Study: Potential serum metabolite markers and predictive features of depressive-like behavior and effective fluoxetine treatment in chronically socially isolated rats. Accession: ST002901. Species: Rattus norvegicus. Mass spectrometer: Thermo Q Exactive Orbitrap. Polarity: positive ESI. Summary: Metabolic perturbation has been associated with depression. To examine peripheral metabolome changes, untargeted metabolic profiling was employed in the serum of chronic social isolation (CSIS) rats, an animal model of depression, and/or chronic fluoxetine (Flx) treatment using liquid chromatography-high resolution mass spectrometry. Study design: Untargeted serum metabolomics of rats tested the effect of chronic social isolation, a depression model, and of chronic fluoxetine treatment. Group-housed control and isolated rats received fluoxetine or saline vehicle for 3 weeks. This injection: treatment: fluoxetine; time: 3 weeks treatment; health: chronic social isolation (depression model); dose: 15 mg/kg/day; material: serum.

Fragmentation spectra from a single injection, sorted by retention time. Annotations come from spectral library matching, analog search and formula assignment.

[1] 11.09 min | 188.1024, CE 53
strong (>30%): 84.0447 [C4H6NO+]
medium (5-30%): 56.0500 [C3H6N+] 130.0503 [C5H8NO3+ loss of C2H6N2] 171.0768 [C7H11N2O3+ loss of NH3] 188.1037 [precursor]
weak (<5%): 85.0287 [C4H5O2+]
Assignment: Likely formula C7H13N3O3 ([M+H]+, ion C7H14N3O3+). Class: Carboxylic acids and derivatives.
Chance of each structure for C7H13N3O3 [M+H]+: CC(=N)NC(=O)CCC(N)C(=O)O (in silico) (0.16) | 5-amino-2-(1-aminoethylideneamino)-5-oxopentanoic acid, CC(N)=NC(CCC(N)=O)C(=O)O (0.06) | N-acetyl-2-aminopentanediamide, CC(=O)NC(=O)C(N)CCC(N)=O (0.05) | CC(=O)NC(CCC(=N)N)C(=O)O (in silico) (0.04) | not listed (0.69)

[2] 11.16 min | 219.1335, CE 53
strong (>30%): 84.0810 [C5H10N+]
medium (5-30%): 56.0500 [C3H6N+] 67.0546 [C5H7+] 129.1026 [C6H13N2O+ loss of C3H6O3] 130.0867 [C6H12NO2+ loss of C3H7NO2] 219.1344 [precursor]
Assignment: Likely formula C9H18N2O4 ([M+H]+, ion C9H19N2O4+). Class: Carboxylic acids and derivatives.

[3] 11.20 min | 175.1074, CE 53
strong (>30%): 56.0500 [C3H6N+] 84.0810 [C5H10N+ loss of C2H5NO3] 112.0760 [C6H10NO+ loss of CH5NO2]
medium (5-30%): 67.0545 [C5H7+] 70.0655 [C4H8N+] 175.1081 [precursor]
weak (<5%): 55.0548 [C4H7+]
Assignment: The ion is C7H15N2O3+. Class: Carboxylic acids and derivatives.
Chance of each structure for C7H14N2O3 [M+H]+: N-epsilon-Formyl-L-lysine, NC(CCCCNC=O)C(=O)O (0.27) | not listed (0.73)

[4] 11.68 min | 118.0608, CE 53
strong (>30%): 58.0656 72.0559 72.0810 76.0396 [C2H6NO2+ loss of CH2N2] 101.0349 [C3H5N2O2+ loss of NH3] 118.0614 [precursor]
medium (5-30%): 55.0296 [C2H3N2+ loss of CH5NO2] 55.0547 59.0734 73.0399 [C2H5N2O+ loss of CH3NO]
Assignment: Likely formula C3H7N3O2 ([M+H]+, ion C3H8N3O2+).

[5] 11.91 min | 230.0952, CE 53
strong (>30%): 60.0812 [C3H10N+ protonated trimethylamine] 67.0420 68.0498 [C4H6N+] 69.0576 127.0329 [C5H7N2S+] 186.1064 [C8H16N3S+ loss of CO2]
medium (5-30%): 86.0061 [C3H4NS+] 94.0528 100.0218 [C4H6NS+] 230.0968 [precursor]
Assignment: Ergothioneine, C9H15N3O2S, [M+H]+, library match (level 2). SMILES C[N+](C)(C)C(Cc1c[nH]c(=S)[nH]1)C(=O)[O-] Stereochemistry is not determined. Class: Organic acids and derivatives / Carboxylic acids and derivatives.

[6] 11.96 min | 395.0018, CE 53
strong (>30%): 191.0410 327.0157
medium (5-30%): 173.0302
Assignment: No confident match or formula.

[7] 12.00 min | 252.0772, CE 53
strong (>30%): 165.0102 [C5H6N2NaOS+ loss of C4H9NO] 178.0414 [C6H9N3NaS+ loss of C3H6O2] 252.0790 [precursor]
medium (5-30%): 57.9313 64.0552 74.1051 127.0324 [C5H7N2S+] 149.0148 [C5H6N2NaS+] 186.9246 208.0884 [C8H15N3NaS+ loss of CO2]
Assignment: Likely formula C9H15N3O2S ([M+Na]+, ion C9H15N3NaO2S+). Class: Carboxylic acids and derivatives.
Chance of each structure for C9H15N3O2S [M+Na]+: Ergothioneine, C[N+](C)(C)C(Cc1cnc([S-])[nH]1)C(=O)O (0.30) | not listed (0.70)

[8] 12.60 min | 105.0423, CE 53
strong (>30%): 61.0846 64.0161 [C2H3NNa+ loss of C2H3N]
Assignment: The ion is C4H6N2Na+. This ion alone may not settle the call.

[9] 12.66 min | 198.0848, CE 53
strong (>30%): 153.0642 [C5H10N2NaO2+ loss of CH3NO] 198.0856 [precursor]
medium (5-30%): 72.9374 138.0535 [C5H9NNaO2+ loss of CH4N2O]
Assignment: Likely formula C6H13N3O3 ([M+Na]+, ion C6H13N3NaO3+). Class: Carboxylic acids and derivatives.
Chance of each structure for C6H13N3O3 [M+Na]+: Citrulline, NC(=O)NCCCC(N)C(=O)O (0.38) | not listed (0.62)

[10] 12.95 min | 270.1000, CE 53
strong (>30%): 88.0219 [C3H6NS+]
medium (5-30%): 56.0500 [C3H6N+] 61.0107 [C2H5S+] 62.9704 91.9494 134.0277 [C4H8NO2S+] 250.7982 270.1017 [precursor]
Assignment: Likely formula C9H19NO6S ([M+H]+, ion C9H20NO6S+).
Chance of each structure for C9H19NO6S [M+H]+: NC(CCSCC(O)C(O)C(O)CO)C(=O)O (in silico) (0.18) | not listed (0.82)

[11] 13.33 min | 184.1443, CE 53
strong (>30%): 184.1448 [precursor]
medium (5-30%): 70.0654 [C4H8N+] 72.0446 [C3H6NO+] 82.0652 [C5H8N+] 84.0811 [C5H10N+] 97.0763 [C5H9N2+ loss of C4H9NO] 112.1001 113.1075 [C6H13N2+ loss of C3H5NO] 120.9594 125.1079 [C7H13N2+ loss of C2H5NO]
Assignment: The ion is C9H18N3O+.

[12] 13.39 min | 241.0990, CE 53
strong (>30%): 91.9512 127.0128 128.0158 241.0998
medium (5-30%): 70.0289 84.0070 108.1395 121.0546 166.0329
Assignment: No confident match or formula.

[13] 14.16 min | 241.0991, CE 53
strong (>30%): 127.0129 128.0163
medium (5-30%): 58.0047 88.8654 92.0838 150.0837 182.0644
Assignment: Unknown.

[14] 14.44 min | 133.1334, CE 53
strong (>30%): 72.0811 [C4H10N+ loss of C2H7NO]
medium (5-30%): 57.0576 70.0655 [C4H8N+ loss of C2H9NO]
weak (<5%): 58.0656 [C3H8N+ loss of C3H9NO]
Assignment: The ion is C6H17N2O+. Class: Organonitrogen compounds.

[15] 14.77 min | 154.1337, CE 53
strong (>30%): 68.0499 [C4H6N+ loss of C4H10N2] 95.0607 [C5H7N2+ loss of C3H9N]
medium (5-30%): 50.9237 53.0472 60.0812 [C3H10N+ loss of C5H6N2] 87.9616 91.0049 111.9943 123.9992 154.1343 [precursor]
Assignment: The ion is C8H16N3+. May be an in-source fragment.

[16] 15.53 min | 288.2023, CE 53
strong (>30%): 70.0655 [C4H8N+] 86.0967 [C5H12N+] 288.2029 [precursor]
medium (5-30%): 60.0561 69.0703 [C5H9+] 91.9495 95.1297 107.9861 175.1194 [C6H15N4O2+] 210.9784
Assignment: Likely formula C12H25N5O3 ([M+H]+, ion C12H26N5O3+). Class: Carboxylic acids and derivatives.

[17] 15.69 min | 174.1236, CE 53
strong (>30%): 70.0655 [C4H8N+]
medium (5-30%): 59.0609 [C2H7N2+] 116.0711 [C5H10NO2+ loss of C2H6N2] 174.1244 [precursor]
Assignment: Putatively NIO (C7H15N3O2, [M+H]+): CC(N)=NCCCC(N)C(=O)O A positional isomer or stereoisomer could give the same spectrum. Compound class: Organic acids and derivatives > Carboxylic acids and derivatives.

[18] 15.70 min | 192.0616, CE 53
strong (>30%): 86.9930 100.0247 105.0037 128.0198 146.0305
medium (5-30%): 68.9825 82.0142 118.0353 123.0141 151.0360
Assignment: Unassigned.

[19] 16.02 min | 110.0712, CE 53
strong (>30%): 56.0500 [C3H6N+ loss of C2H2N2] 83.0607 [C4H7N2+ loss of HCN] 93.0451 [C5H5N2+ loss of NH3] 110.0717 [precursor]
medium (5-30%): 81.0450 [C4H5N2+ loss of CH3N] 82.0527
Assignment: The ion is C5H8N3+. May be an in-source fragment.

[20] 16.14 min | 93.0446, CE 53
strong (>30%): 93.0450 [precursor]
medium (5-30%): 56.0500 66.0342 [C4H4N+ loss of HCN]
weak (<5%): 57.0014
Assignment: The ion is C5H5N2+. May be an in-source fragment.

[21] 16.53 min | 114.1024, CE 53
strong (>30%): 72.0810 [C4H10N+ loss of CH2N2] 114.1029 [precursor]
medium (5-30%): 55.0296 [C2H3N2+ loss of C3H9N] 68.0497 [C4H6N+ loss of CH6N2] 73.0005 86.0720 [C3H8N3+ loss of C2H4] 91.9518 97.0764 [C5H9N2+ loss of NH3]
Assignment: Likely formula C5H11N3 ([M+H]+, ion C5H12N3+).
Chance of each structure for C5H11N3 [M+H]+: pyrrolidine-1-carboximidamide, N=C(N)N1CCCC1 (0.25) | not listed (0.75)

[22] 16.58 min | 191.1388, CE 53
strong (>30%): 84.0811 [C5H10N+]
medium (5-30%): 56.0500 [C3H6N+] 67.0545 [C5H7+] 130.0870 [C6H12NO2+ loss of C2H7NO] 191.1396 [precursor]
Assignment: Likely formula C8H18N2O3 ([M+H]+, ion C8H19N2O3+). Class: Carboxylic acids and derivatives.
Chance of each structure for C8H18N2O3 [M+H]+: 2-amino-6-(2-hydroxyethylamino)hexanoic acid, NC(CCCCNCCO)C(=O)O (0.23) | C[N+](C)([O-])CCCCC(N)C(=O)O (in silico) (0.03) | not listed (0.74)

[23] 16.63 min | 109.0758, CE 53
strong (>30%): 109.0765 [precursor]
medium (5-30%): 67.0421 68.0498 [C4H6N+ loss of C2H3N] 77.1088
Assignment: The ion is C6H9N2+.

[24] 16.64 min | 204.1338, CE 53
strong (>30%): 84.0811 [C5H10N+]
medium (5-30%): 73.9139 141.1027 [C7H13N2O+ loss of CH5NO2] 204.1347 [precursor]
Assignment: The ion is C8H18N3O3+. Class: Carboxylic acids and derivatives.
Chance of each structure for C8H17N3O3 [M+H]+: GK dipeptide, NCCCCC(NC(=O)CN)C(=O)O (0.08) | lysylglycine, NCCCCC(N)C(=O)NCC(=O)O (0.05) | not listed (0.87)

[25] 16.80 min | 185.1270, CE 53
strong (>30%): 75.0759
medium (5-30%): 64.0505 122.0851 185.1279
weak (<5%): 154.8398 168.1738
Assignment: Not annotated.

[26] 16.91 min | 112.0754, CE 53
strong (>30%): 56.0500 [C3H6N+ loss of C3H4O] 67.0546 [C5H7+ loss of CH3NO] 84.0812 [C5H10N+ loss of CO] 95.0242 112.0760 [precursor]
medium (5-30%): 68.0497 [C4H6N+ loss of C2H4O] 70.0654 [C4H8N+ loss of C2H2O] 82.0656 [C5H8N+ loss of CH2O] 84.0447 [C4H6NO+ loss of C2H4] 96.0447 [C5H6NO+ loss of CH4]
Assignment: The ion is C6H10NO+.
Chance of each structure: 2,3,4,5-tetrahydropyridine-6-carbaldehyde, O=CC1=NCCCC1 as [M+H]+ (0.13) | cycloleucine, NC1(C(=O)O)CCCC1 as [M+H-H2O]+ (0.05) | 2,3,4,5-tetrahydropyridine-5-carbaldehyde, O=CC1C=NCCC1 as [M+H]+ (0.05) | not listed (0.77)

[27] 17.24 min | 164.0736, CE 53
strong (>30%): 56.0500 [C3H6N+] 102.0553 [C4H8NO2+ loss of C2H6S]
medium (5-30%): 74.0239 [C2H4NO2+ loss of C4H10S] 74.0605 [C3H8NO+ loss of C3H6OS] 91.9493 123.0864
Assignment: The ion is C6H14NO2S+.

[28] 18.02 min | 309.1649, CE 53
strong (>30%): 84.0811 [C5H10N+]
medium (5-30%): 56.0500 [C3H6N+] 57.9039 61.0292 [C2H5O2+] 130.0869 [C6H12NO2+] 152.1909 291.1546 309.1669 [precursor]
Assignment: Likely formula C12H24N2O7 ([M+H]+, ion C12H25N2O7+).
Chance of each structure for C12H24N2O7 [M+H]+: fructosyl-lysine, NC(CCCCNCC(=O)C(O)C(O)C(O)CO)C(=O)O (0.30) | NCCCCC(NCC1(O)OC(CO)C(O)C1O)C(=O)O (0.05) | NCCCCC(NCC1(O)OCC(O)C(O)C1O)C(=O)O (0.03) | NCCCCC(NCC(=O)C(O)C(O)C(O)CO)C(=O)O (0.03) | not listed (0.59)

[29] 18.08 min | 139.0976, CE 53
strong (>30%): 81.0450 [C4H5N2+ loss of C2H6N2]
medium (5-30%): 54.0343 [C3H4N+ loss of C3H7N3] 56.0716 70.0686 122.0714 [C6H8N3+ loss of NH3] 139.0985 [precursor]
Assignment: The ion is C6H11N4+. Class: Diazines.

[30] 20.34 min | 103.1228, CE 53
strong (>30%): 58.0656 [C3H8N+ loss of C2H7N] 72.0811 [C4H10N+ loss of CH5N]
medium (5-30%): 60.0811 [C3H10N+ loss of C2H5N] 70.0653
Assignment: Likely formula C5H14N2 ([M+H]+, ion C5H15N2+). Class: Organonitrogen compounds.
